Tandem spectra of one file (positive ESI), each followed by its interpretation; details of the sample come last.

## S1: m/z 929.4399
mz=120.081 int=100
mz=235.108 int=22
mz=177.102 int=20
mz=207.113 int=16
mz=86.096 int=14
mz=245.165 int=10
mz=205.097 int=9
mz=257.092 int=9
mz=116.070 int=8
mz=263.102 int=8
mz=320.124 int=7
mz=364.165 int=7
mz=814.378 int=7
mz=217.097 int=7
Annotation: Ion C47H61N8O12+, likely [M+H]+ of C47H60N8O12; structure open. Likely class: Polypeptides. Confidence 0.99. RT = 3.5 min.
Annotated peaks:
86.096 C5H12N+
116.070 C5H10NO2+
120.081 C8H10N+
177.102 C10H13N2O+
205.097 C11H13N2O2+
207.113 C11H15N2O2+
217.097 C12H13N2O2+
235.108 C12H15N2O3+
245.165 C15H21N2O+
257.092 C14H13N2O3+
263.102 C13H15N2O4+
320.124 C15H18N3O5+
364.165 C21H22N3O3+

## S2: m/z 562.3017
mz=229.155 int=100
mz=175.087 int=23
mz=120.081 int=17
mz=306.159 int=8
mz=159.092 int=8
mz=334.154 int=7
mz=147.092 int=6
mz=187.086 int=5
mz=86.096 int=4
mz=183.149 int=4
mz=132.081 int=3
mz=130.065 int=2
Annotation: Ion C31H40N5O5+, likely [M+H]+ of C31H39N5O5; structure open. Confidence 1.00. RT = 3.4 min.
Annotated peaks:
86.096 C5H12N+
120.081 C8H10N+
147.092 C9H11N2+
159.092 C10H11N2+
175.087 C10H11N2O+
187.086 C11H11N2O+
229.155 C11H21N2O3+
306.159 C19H20N3O+
334.154 C20H20N3O2+

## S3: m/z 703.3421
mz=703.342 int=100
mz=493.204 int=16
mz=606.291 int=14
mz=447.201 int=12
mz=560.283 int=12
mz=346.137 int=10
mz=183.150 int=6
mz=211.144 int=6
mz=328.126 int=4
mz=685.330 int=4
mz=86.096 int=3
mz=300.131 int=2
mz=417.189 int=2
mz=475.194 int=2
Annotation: Ion C35H48N6NaO8+, likely [M+Na]+ of C35H48N6O8; structure open. This ion alone may not settle the call. Confidence 0.93. RT = 3.3 min.
Annotated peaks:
86.096 C5H12N+
183.150 C10H19N2O+
211.144 C11H19N2O2+
346.137 C15H21N3NaO5+
560.283 C29H39N5NaO5+
685.330 C35H46N6NaO7+
703.342 C35H48N6NaO8+ precursor

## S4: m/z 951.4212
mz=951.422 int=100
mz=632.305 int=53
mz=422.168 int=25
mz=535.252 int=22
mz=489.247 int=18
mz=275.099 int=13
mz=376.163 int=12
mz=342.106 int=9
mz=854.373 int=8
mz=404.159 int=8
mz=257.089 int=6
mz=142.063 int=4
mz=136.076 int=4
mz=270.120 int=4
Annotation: Ion C47H60N8NaO12+, likely [M+Na]+ of C47H60N8O12; structure open. Likely class: Polypeptides. This ion alone may not settle the call. Confidence 0.92. RT = 3.5 min.
Annotated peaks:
136.076 C8H10NO+
142.063 C8H9NNa+
854.373 C44H52N7O11+
951.422 C47H60N8NaO12+ precursor

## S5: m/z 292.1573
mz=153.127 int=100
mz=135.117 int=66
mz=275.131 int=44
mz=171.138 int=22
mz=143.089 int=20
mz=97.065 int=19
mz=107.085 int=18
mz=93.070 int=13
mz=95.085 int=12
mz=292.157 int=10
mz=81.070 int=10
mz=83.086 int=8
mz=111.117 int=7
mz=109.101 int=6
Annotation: Composition C13H26NO4S+; not identified further. Confidence 0.99. RT = 3.4 min.
Annotated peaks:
81.070 C6H9+
83.086 C6H11+
93.070 C7H9+
95.085 C7H11+
97.065 C6H9O+
107.085 C8H11+
109.101 C8H13+
111.117 C8H15+
135.117 C10H15+
143.089 C8H15S+
153.127 C10H17O+
171.138 C10H19O2+
275.131 C13H23O4S+
292.157 C13H26NO4S+ precursor

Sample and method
Organism: Pseudomonas
Acquired on: Q Exactive
Study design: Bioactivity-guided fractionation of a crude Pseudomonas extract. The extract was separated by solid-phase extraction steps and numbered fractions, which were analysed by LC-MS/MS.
Fraction: 2
Data set: Fractions Pseudomonas
Keywords: Bioactivity guided fractionation
